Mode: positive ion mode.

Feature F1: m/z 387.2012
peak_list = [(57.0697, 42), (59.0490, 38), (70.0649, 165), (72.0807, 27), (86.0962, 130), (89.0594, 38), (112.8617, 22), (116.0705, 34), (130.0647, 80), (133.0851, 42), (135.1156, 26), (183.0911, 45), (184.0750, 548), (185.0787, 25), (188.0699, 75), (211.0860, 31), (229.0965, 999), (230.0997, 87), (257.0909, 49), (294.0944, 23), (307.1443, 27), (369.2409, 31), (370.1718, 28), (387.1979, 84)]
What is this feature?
Formula only (level 4): C20H26N4O4, [M+H]+. Elutes at 10.6 min.
Peaks: 387.1979 precursor; 257.0909 C14H13N2O3+; 229.0965 C13H13N2O2+; 188.0699 C11H10NO2+; 184.0750 C12H10NO+; 183.0911 C12H11N2+; 130.0647 C9H8N+; 86.0962 C5H12N+; 70.0649 C4H8N+; 57.0697 C4H9+

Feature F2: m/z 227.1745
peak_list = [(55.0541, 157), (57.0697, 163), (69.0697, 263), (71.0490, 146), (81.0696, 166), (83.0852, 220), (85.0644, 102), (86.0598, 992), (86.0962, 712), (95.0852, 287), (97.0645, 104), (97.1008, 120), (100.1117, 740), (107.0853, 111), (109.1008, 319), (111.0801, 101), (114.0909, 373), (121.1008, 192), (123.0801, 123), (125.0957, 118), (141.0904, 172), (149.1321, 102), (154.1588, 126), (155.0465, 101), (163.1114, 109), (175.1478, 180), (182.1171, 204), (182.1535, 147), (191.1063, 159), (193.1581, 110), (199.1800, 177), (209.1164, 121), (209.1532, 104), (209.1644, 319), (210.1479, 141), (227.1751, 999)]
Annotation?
Composition C12H23N2O2+; not identified further. Estimated probability 0.98. Elutes at 10.8 min.
Peaks: 227.1751 precursor; 210.1479 C12H20NO2+ (loss of NH3); 209.1644 C12H21N2O+ (loss of H2O); 199.1800 C11H23N2O+ (loss of CO); 182.1535 C11H20NO+ (loss of CH3NO); 182.1171 C10H16NO2+ (loss of C2H7N); 163.1114 C11H15O+ (loss of CH8N2O); 154.1588 C10H20N+ (loss of C2H3NO2); 149.1321 C11H17+ (loss of CH6N2O2); 141.0904 C8H13O2+ (loss of C4H10N2); 125.0957 C8H13O+; 123.0801 C8H11O+; 121.1008 C9H13+; 114.0909 C6H12NO+; 111.0801 C7H11O+; 109.1008 C8H13+; 107.0853 C8H11+; 100.1117 C6H14N+; 97.1008 C7H13+; 97.0645 C6H9O+; 95.0852 C7H11+; 86.0962 C5H12N+; 86.0598 C4H8NO+; 85.0644 C5H9O+; 83.0852 C6H11+; 81.0696 C6H9+; 71.0490 C4H7O+; 69.0697 C5H9+; 57.0697 C4H9+; 55.0541 C4H7+

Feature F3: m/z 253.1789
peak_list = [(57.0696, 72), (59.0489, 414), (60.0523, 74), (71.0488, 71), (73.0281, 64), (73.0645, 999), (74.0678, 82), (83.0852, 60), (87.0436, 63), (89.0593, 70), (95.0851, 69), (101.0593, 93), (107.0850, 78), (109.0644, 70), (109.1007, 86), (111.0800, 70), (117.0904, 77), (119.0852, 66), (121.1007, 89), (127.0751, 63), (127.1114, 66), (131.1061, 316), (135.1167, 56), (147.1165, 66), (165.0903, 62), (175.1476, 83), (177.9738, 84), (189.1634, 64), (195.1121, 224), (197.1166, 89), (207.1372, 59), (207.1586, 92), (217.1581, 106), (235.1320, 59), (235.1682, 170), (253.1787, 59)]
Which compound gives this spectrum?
Composition C15H25O3+; not identified further. Estimated probability 1.00. Elutes at 10.8 min.
Peaks: 253.1787 precursor; 235.1682 C15H23O2+ (loss of H2O); 217.1581 C15H21O+ (loss of 2 H2O); 207.1372 C13H19O2+ (loss of C2H6O); 197.1166 C11H17O3+ (loss of C4H8); 189.1634 C14H21+ (loss of CH2O2 + H2O); 175.1476 C13H19+ (loss of C2H6O3); 165.0903 C10H13O2+ (loss of C5H12O); 147.1165 C11H15+; 135.1167 C10H15+; 131.1061 C7H15O2+; 127.1114 C8H15O+; 127.0751 C7H11O2+; 121.1007 C9H13+; 119.0852 C9H11+; 117.0904 C6H13O2+; 111.0800 C7H11O+; 109.1007 C8H13+; 109.0644 C7H9O+; 107.0850 C8H11+; 101.0593 C5H9O2+; 95.0851 C7H11+; 87.0436 C4H7O2+; 83.0852 C6H11+; 73.0645 C4H9O+; 73.0281 C3H5O2+; 71.0488 C4H7O+; 59.0489 C3H7O+; 57.0696 C4H9+

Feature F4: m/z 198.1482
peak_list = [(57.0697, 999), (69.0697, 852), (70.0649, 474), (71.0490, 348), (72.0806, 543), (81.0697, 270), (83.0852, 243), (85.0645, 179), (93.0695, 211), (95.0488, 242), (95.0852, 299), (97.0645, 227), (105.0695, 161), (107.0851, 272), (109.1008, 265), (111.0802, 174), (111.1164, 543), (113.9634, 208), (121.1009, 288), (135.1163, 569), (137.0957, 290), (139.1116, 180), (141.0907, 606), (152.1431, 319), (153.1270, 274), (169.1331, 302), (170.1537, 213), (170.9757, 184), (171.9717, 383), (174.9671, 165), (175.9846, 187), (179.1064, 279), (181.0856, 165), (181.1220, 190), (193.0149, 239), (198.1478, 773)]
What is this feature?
Composition C11H20NO2+; not identified further. Estimated probability 0.99. Elutes at 10.9 min.
Peaks: 198.1478 precursor; 181.1220 C11H17O2+ (loss of NH3); 170.1537 C10H20NO+ (loss of CO); 153.1270 C10H17O+ (loss of CH3NO); 152.1431 C10H18N+ (loss of CH2O2); 141.0907 C8H13O2+ (loss of C3H7N); 139.1116 C9H15O+ (loss of C2H5NO); 137.0957 C9H13O+ (loss of C2H7NO); 135.1163 C10H15+ (loss of CH5NO2); 121.1009 C9H13+ (loss of C2H7NO2); 111.1164 C8H15+ (loss of C3H5NO2); 111.0802 C7H11O+ (loss of C4H9NO); 109.1008 C8H13+ (loss of C3H7NO2); 107.0851 C8H11+ (loss of C3H9NO2); 105.0695 C8H9+ (loss of C3H11NO2); 97.0645 C6H9O+; 95.0852 C7H11+; 95.0488 C6H7O+; 93.0695 C7H9+; 85.0645 C5H9O+; 83.0852 C6H11+; 81.0697 C6H9+; 72.0806 C4H10N+; 71.0490 C4H7O+; 70.0649 C4H8N+; 69.0697 C5H9+; 57.0697 C4H9+

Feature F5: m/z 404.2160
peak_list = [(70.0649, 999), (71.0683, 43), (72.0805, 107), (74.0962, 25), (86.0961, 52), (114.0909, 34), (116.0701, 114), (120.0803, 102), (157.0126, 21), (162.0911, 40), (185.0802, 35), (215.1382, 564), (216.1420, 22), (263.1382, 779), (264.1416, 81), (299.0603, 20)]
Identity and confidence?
Ion C21H30N3O5+, likely [M+H]+ of C21H29N3O5; structure open. Estimated probability 1.00. Elutes at 10.3 min.
Peaks: 263.1382 C14H19N2O3+; 215.1382 C10H19N2O3+; 162.0911 C10H12NO+; 120.0803 C8H10N+; 116.0701 C5H10NO2+; 86.0961 C5H12N+; 72.0805 C4H10N+; 70.0649 C4H8N+

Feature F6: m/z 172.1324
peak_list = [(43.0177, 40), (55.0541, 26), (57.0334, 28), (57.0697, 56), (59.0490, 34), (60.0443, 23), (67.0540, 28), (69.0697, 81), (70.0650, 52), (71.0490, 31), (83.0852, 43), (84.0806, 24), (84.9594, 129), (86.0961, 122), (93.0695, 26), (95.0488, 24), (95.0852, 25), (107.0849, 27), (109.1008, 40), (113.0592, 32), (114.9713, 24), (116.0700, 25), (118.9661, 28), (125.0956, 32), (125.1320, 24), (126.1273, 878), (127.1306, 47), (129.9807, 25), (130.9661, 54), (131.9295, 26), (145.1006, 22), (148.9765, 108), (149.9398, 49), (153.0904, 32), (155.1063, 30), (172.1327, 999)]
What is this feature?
Ion C9H18NO2+, likely [M+H]+ of C9H17NO2; structure open. Class: Carboxylic acids and derivatives. Estimated probability 0.97. Elutes at 10.3 min.
Peaks: 172.1327 precursor; 126.1273 C8H16N+ (loss of CH2O2); 109.1008 C8H13+ (loss of CH5NO2); 86.0961 C5H12N+ (loss of C4H6O2); 83.0852 C6H11+ (loss of C3H7NO2); 70.0650 C4H8N+; 69.0697 C5H9+; 57.0697 C4H9+; 43.0177 C2H3O+

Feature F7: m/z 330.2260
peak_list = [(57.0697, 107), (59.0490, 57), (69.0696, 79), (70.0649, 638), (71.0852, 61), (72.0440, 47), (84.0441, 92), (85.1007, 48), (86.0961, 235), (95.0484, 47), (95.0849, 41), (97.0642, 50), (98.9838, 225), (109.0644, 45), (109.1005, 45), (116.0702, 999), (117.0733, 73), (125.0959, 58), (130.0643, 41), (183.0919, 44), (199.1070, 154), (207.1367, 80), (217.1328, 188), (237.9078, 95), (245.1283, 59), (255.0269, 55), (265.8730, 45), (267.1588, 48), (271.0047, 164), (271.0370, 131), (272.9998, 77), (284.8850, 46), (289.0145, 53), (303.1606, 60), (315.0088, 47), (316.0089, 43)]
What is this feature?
Composition C17H32NO5+; not identified further. Estimated probability 0.97. Elutes at 10.5 min.
Peaks: 267.1588 C15H23O4+ (loss of C2H9NO); 130.0643 C9H8N+; 125.0959 C8H13O+; 116.0702 C5H10NO2+; 109.1005 C8H13+; 109.0644 C7H9O+; 97.0642 C6H9O+; 95.0849 C7H11+; 95.0484 C6H7O+; 86.0961 C5H12N+; 85.1007 C6H13+; 84.0441 C4H6NO+; 72.0440 C3H6NO+; 71.0852 C5H11+; 70.0649 C4H8N+; 69.0696 C5H9+; 59.0490 C3H7O+; 57.0697 C4H9+

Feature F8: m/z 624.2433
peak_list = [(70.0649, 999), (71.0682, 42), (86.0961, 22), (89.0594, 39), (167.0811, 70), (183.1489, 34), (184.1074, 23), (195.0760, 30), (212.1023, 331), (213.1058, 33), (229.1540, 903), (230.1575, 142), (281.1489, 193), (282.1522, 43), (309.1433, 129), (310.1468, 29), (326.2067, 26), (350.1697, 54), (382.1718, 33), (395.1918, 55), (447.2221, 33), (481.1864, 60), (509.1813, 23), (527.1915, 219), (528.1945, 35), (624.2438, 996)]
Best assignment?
Ion C29H39N5NaO7S+, likely [M+Na]+ of C29H39N5O7S; structure open. Class: Polypeptides. Another ion of the same compound would help confirm this. Estimated probability 0.92. Elutes at 10.3 min.
Peaks: 624.2438 precursor; 527.1915 C24H32N4NaO6S+ (loss of C5H7NO); 481.1864 C23H30N4NaO4S+; 309.1433 C15H21N2O5+; 281.1489 C14H21N2O4+; 229.1540 C11H21N2O3+; 212.1023 C9H14N3O3+; 167.0811 C8H11N2O2+; 70.0649 C4H8N+

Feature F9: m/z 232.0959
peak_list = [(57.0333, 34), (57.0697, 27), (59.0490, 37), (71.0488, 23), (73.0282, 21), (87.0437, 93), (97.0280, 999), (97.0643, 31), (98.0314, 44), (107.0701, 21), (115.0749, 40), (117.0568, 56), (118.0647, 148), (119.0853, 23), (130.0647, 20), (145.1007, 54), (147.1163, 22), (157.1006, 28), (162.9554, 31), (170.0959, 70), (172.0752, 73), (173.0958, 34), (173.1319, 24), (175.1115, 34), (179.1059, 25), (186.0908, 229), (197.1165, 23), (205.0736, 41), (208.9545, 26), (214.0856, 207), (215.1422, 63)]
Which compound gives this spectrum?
Ion C13H14NO3+, likely [M+H]+ of C13H13NO3; structure open. Estimated probability 0.93. Elutes at 11.0 min.
Peaks: 214.0856 C13H12NO2+ (loss of H2O); 186.0908 C12H12NO+ (loss of CH2O2); 172.0752 C11H10NO+ (loss of C2H4O2); 170.0959 C12H12N+ (loss of CH2O3); 145.1007 C11H13+ (loss of C2HNO3); 118.0647 C8H8N+; 97.0280 C5H5O2+; 87.0437 C4H7O2+

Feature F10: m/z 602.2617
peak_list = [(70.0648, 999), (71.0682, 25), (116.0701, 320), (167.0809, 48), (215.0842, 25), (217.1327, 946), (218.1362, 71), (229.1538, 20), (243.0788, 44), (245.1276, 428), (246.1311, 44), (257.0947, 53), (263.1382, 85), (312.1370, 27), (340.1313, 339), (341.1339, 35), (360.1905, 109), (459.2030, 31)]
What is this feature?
Ion C29H40N5O7S+, likely [M+H]+ of C29H39N5O7S; structure open. Class: Polypeptides. Estimated probability 0.99. Elutes at 10.2 min.
Ranked candidates for C29H39N5O7S [M+H]+: CSCCC(NC(=O)C1CCC(=O)N1)C(=O)N1CCCC1C(=O)NC(Cc1ccccc1)C(=O)N1CCCC1C(=O)O (in silico): 0.21; other: 0.79
Peaks: 340.1313 C15H22N3O4S+; 263.1382 C14H19N2O3+; 245.1276 C14H17N2O2+; 217.1327 C13H17N2O+; 167.0809 C8H11N2O2+; 116.0701 C5H10NO2+; 70.0648 C4H8N+

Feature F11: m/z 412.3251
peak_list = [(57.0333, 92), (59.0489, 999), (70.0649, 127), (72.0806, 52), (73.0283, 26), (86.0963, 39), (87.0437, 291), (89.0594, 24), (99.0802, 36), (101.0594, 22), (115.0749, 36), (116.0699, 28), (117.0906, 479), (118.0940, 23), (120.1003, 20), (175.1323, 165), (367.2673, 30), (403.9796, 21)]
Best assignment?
Ion C20H46NO7+, likely [M+NH4]+ of C20H42O7; structure open. Estimated probability 0.96. Elutes at 10.5 min.
Ranked candidates for C20H42O7 [M+NH4]+: CCOC(C)COC(C)COC(C)COC(C)COC(C)COC(C)CO: 0.11; CCOCC(C)OCC(C)OCC(C)OCC(C)OCC(C)OCC(C)O: 0.11; other: 0.78
Peaks: 175.1323 C9H19O3+; 117.0906 C6H13O2+; 87.0437 C4H7O2+; 59.0489 C3H7O+; 57.0333 C3H5O+

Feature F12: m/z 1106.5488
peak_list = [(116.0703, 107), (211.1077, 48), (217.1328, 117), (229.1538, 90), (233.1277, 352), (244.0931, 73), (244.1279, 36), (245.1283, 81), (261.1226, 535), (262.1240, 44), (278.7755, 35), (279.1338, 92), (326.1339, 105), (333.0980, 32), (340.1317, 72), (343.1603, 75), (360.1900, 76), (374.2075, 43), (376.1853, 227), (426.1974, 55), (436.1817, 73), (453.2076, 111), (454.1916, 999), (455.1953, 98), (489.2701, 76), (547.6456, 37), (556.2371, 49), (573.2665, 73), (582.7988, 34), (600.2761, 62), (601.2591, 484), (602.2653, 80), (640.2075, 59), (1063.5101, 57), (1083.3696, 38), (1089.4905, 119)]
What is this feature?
No confident match or formula. Elutes at 10.4 min.

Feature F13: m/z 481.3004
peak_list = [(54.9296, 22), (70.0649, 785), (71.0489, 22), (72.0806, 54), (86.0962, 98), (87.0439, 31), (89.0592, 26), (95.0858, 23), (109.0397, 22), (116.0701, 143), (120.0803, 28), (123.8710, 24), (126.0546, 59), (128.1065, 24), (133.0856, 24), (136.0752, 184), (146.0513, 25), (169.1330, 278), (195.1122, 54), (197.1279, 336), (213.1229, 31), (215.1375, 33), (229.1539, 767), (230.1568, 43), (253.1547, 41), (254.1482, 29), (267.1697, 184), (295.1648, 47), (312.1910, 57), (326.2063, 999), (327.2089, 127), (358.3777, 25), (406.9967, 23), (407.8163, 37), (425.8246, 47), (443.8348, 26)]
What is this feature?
Ion C24H41N4O6+, likely [M+H]+ of C24H40N4O6; structure open. Class: Polypeptides. Estimated probability 0.99. Elutes at 10.4 min.
Peaks: 326.2063 C16H28N3O4+; 312.1910 C15H26N3O4+; 295.1648 C15H23N2O4+; 267.1697 C14H23N2O3+; 253.1547 C13H21N2O3+; 229.1539 C11H21N2O3+; 197.1279 C10H17N2O2+; 195.1122 C10H15N2O2+; 169.1330 C9H17N2O+; 136.0752 C8H10NO+; 126.0546 C6H8NO2+; 116.0701 C5H10NO2+; 86.0962 C5H12N+; 72.0806 C4H10N+; 70.0649 C4H8N+

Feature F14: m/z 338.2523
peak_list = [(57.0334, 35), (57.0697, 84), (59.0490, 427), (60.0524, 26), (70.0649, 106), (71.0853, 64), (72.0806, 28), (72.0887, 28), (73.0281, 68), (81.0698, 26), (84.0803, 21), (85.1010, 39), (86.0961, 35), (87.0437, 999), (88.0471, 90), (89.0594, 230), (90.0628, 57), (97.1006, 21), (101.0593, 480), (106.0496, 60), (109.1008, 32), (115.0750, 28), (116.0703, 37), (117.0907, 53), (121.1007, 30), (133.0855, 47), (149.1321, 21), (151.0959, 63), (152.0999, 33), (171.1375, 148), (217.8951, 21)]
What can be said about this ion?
Ion C16H36NO6+, likely [M+NH4]+ of C16H32O6; structure open. Estimated probability 0.90. Elutes at 10.7 min.
Peaks: 171.1375 C10H19O2+; 151.0959 C6H15O4+; 133.0855 C6H13O3+; 117.0907 C6H13O2+; 101.0593 C5H9O2+; 89.0594 C4H9O2+; 87.0437 C4H7O2+; 73.0281 C3H5O2+; 71.0853 C5H11+; 59.0490 C3H7O+; 57.0697 C4H9+

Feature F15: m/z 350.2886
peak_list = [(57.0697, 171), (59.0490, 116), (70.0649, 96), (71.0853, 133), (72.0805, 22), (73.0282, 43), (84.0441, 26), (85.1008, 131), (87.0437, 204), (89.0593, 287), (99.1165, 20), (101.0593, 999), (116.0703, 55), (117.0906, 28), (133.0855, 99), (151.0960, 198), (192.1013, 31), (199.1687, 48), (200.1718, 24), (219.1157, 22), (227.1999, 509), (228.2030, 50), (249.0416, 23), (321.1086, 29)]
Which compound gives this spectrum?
Ion C18H40NO5+, likely [M+NH4]+ of C18H36O5; structure open. Estimated probability 0.90. Elutes at 10.4 min.
Ranked candidates for C18H36O5 [M+NH4]+: 2-[2-(2-hydroxyethoxy)ethoxy]ethyl dodecanoate, CCCCCCCCCCCC(=O)OCCOCCOCCO: 0.23; other: 0.77
Peaks: 151.0960 C6H15O4+; 101.0593 C5H9O2+; 87.0437 C4H7O2+; 85.1008 C6H13+; 73.0282 C3H5O2+; 71.0853 C5H11+; 59.0490 C3H7O+; 57.0697 C4H9+

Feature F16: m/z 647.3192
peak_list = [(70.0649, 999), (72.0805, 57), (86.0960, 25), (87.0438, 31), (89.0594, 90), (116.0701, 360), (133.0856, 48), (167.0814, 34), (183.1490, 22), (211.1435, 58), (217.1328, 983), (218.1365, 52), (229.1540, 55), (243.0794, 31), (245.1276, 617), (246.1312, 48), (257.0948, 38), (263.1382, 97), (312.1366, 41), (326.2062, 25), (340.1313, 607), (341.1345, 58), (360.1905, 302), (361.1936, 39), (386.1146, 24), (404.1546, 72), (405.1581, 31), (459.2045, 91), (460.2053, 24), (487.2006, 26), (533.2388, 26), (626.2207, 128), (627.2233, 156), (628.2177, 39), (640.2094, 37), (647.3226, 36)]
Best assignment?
Ion C31H47N6O7S+, likely [M+NH4]+ of C31H43N5O7S; structure open. Estimated probability 0.90. Elutes at 10.2 min.
Peaks: 647.3226 precursor; 459.2045 C23H31N4O4S+; 404.1546 C18H22N5O6+; 263.1382 C14H19N2O3+; 245.1276 C14H17N2O2+; 229.1540 C11H21N2O3+; 217.1328 C13H17N2O+; 211.1435 C11H19N2O2+; 116.0701 C5H10NO2+; 72.0805 C4H10N+; 70.0649 C4H8N+

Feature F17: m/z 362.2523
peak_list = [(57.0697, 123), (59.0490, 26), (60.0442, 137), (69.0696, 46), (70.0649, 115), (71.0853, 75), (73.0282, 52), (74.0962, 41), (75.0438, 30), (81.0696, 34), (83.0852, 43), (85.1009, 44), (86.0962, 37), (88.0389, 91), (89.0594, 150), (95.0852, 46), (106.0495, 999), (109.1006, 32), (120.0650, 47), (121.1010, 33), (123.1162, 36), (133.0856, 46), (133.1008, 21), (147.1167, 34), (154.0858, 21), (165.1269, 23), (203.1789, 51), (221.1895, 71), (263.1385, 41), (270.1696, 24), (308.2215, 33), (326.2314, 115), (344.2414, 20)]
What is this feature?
Ion C18H36NO6+, likely [M+H]+ of C18H35NO6; structure open. Estimated probability 0.99. Elutes at 11.0 min.
Peaks: 326.2314 C18H32NO4+ (loss of 2 H2O); 221.1895 C15H25O+; 203.1789 C15H23+; 133.0856 C6H13O3+; 120.0650 C4H10NO3+; 106.0495 C3H8NO3+; 95.0852 C7H11+; 89.0594 C4H9O2+; 88.0389 C3H6NO2+; 85.1009 C6H13+; 83.0852 C6H11+; 74.0962 C4H12N+; 73.0282 C3H5O2+; 71.0853 C5H11+; 70.0649 C4H8N+; 69.0696 C5H9+; 60.0442 C2H6NO+; 57.0697 C4H9+

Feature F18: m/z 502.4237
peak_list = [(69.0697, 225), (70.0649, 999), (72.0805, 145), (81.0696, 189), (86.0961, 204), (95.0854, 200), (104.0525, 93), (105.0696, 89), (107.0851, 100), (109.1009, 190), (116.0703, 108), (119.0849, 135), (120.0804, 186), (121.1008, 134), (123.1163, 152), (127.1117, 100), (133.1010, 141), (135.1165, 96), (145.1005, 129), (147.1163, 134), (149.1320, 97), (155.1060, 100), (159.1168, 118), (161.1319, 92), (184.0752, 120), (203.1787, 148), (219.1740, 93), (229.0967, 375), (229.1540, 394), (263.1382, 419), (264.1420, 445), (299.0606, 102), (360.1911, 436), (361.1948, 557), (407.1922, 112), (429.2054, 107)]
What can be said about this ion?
Composition C32H56NO3+; not identified further. Estimated probability 0.98. Elutes at 10.7 min.
Peaks: 219.1740 C15H23O+; 203.1787 C15H23+; 184.0752 C12H10NO+; 161.1319 C12H17+; 159.1168 C12H15+; 155.1060 C9H15O2+; 149.1320 C11H17+; 147.1163 C11H15+; 145.1005 C11H13+; 135.1165 C10H15+; 133.1010 C10H13+; 127.1117 C8H15O+; 123.1163 C9H15+; 121.1008 C9H13+; 119.0849 C9H11+; 109.1009 C8H13+; 107.0851 C8H11+; 105.0696 C8H9+; 95.0854 C7H11+; 81.0696 C6H9+; 69.0697 C5H9+

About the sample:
Organism or sample type: Archangium primigenium
MS platform: Orbitrap Fusion
Method: Orbitrap Fusion
Title: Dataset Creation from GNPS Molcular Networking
Tags: Archangium
Repository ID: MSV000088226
